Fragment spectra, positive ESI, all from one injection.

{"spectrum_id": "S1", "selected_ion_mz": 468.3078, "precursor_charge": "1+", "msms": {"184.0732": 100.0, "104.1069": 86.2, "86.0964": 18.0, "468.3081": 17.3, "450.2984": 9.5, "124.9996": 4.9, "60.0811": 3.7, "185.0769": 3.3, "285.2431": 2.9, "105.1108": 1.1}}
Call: lysophosphatidylcholine; LPC 14:0; C22H46NO7P; [M+H]+. The spectrum gives chain length, not branching or attachment site. RT = 397 s

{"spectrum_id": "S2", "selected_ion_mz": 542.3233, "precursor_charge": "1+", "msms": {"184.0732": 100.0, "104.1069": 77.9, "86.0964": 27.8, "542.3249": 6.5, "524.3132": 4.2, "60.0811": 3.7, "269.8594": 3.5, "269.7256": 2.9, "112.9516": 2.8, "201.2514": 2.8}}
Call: LPC 20:5, C28H48NO7P, [M+H]+; lysophosphatidylcholine by its class-specific fragments. The chain is known only by its carbons and double bonds. RT = 404 s

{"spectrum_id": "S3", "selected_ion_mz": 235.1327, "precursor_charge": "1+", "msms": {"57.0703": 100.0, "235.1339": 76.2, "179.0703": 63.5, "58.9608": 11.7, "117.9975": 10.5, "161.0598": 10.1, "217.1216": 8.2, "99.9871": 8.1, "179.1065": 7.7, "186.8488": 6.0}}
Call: Ion formula C14H19O3+; adduct and structure open. RT = 370 s

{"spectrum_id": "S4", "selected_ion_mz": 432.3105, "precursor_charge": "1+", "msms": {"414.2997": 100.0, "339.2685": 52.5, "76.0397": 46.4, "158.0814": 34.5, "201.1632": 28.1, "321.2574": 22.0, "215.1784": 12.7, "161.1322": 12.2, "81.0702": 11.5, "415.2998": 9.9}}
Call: Ion formula C26H42NO4+; adduct and structure open. Likely class: Steroids and steroid derivatives. RT = 361 s

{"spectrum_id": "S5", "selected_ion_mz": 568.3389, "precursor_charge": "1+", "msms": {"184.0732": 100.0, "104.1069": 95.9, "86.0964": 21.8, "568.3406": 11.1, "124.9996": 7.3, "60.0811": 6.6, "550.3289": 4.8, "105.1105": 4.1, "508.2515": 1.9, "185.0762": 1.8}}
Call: lysophosphatidylcholine; LPC 22:6; C30H50NO7P; [M+H]+. The chain is known only by its carbons and double bonds. RT = 421 s

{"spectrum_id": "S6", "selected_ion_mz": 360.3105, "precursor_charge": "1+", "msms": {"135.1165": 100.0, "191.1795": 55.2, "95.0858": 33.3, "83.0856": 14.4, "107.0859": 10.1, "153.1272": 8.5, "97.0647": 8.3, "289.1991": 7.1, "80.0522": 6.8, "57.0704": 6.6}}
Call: Tentative composition C20H42NO4+. RT = 384 s

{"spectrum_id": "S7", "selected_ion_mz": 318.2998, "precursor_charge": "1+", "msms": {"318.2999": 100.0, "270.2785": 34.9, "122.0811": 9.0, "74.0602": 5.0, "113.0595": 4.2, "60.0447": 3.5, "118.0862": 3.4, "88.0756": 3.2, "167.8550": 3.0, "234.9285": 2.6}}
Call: Ion formula C18H40NO3+; adduct and structure open. Likely class: Organonitrogen compounds. RT = 383 s.
Chance of each structure for C18H40NO3 [M]+: CCCCCCCCCCCCCC[N+](O)(CCO)CCO (in silico) 0.15 | CCCCCCCCCCCCCC[N+](CO)(CO)CCO (in silico) 0.05 | something else 0.80

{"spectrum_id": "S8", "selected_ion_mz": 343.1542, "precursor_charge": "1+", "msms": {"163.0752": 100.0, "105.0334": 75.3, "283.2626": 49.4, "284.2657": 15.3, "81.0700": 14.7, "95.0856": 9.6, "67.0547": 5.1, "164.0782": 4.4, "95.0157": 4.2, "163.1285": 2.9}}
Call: Ion formula C20H23O5+; adduct and structure open. Likely class: Benzene and substituted derivatives. RT = 444 s.
Chance of each structure for C20H22O5 [M+H]+: Di(propylene glycol) dibenzoate, CC(COCC(C)OC(=O)c1ccccc1)OC(=O)c1ccccc1 0.30 | 2-(2-benzoyloxypropoxy)propyl benzoate, CC(COC(=O)c1ccccc1)OCC(C)OC(=O)c1ccccc1 0.22 | 3-(3-benzoyloxypropoxy)propyl benzoate, O=C(OCCCOCCCOC(=O)c1ccccc1)c1ccccc1 0.12 | 2-(1-benzoyloxypropan-2-yloxy)propyl benzoate, CC(COC(=O)c1ccccc1)OC(C)COC(=O)c1ccccc1 0.06 | something else 0.30

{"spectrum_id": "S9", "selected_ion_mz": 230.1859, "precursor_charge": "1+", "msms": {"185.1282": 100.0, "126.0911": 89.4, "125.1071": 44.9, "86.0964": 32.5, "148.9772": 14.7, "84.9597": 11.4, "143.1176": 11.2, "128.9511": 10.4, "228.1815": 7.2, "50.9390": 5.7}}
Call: Ion formula C11H24N3O2+; adduct and structure open. Likely class: Carboxylic acids and derivatives. RT = 39 s

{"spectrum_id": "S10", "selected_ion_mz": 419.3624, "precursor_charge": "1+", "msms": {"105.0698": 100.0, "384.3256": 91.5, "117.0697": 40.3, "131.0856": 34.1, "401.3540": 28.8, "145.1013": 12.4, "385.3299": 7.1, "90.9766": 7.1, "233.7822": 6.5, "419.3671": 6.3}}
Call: Ion formula C26H47N2O2+; adduct and structure open. RT = 375 s

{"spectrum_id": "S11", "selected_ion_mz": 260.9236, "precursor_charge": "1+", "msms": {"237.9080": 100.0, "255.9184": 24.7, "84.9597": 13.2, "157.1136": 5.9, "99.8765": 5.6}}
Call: Unassigned. RT = 105 s

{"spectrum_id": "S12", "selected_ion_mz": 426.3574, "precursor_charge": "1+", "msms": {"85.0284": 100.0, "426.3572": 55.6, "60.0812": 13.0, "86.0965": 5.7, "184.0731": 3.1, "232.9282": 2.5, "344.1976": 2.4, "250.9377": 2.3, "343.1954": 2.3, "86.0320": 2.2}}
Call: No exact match. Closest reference: CAR 16:0 ([M+H]+ 400.3421), shifted by +26.0157 (+C2H2). So [M+H]+ of C25H47NO4. Suggests C2H2 more (two carbons and a double bond). Treat the relationship as a lead only. RT = 438 s

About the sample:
Sample origin: Homo sapiens
MS platform: Q Exactive
Preparation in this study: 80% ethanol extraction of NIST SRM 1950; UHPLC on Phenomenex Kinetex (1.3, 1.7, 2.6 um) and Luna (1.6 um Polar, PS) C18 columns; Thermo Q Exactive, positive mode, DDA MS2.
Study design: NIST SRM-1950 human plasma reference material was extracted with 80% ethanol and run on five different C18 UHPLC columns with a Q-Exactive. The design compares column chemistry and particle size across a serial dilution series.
This injection: material: serum (NIST SRM 1950); method: Kinetex 1.3 um C18; extract: 80% ethanol; dose: dilution factor 25
Dataset: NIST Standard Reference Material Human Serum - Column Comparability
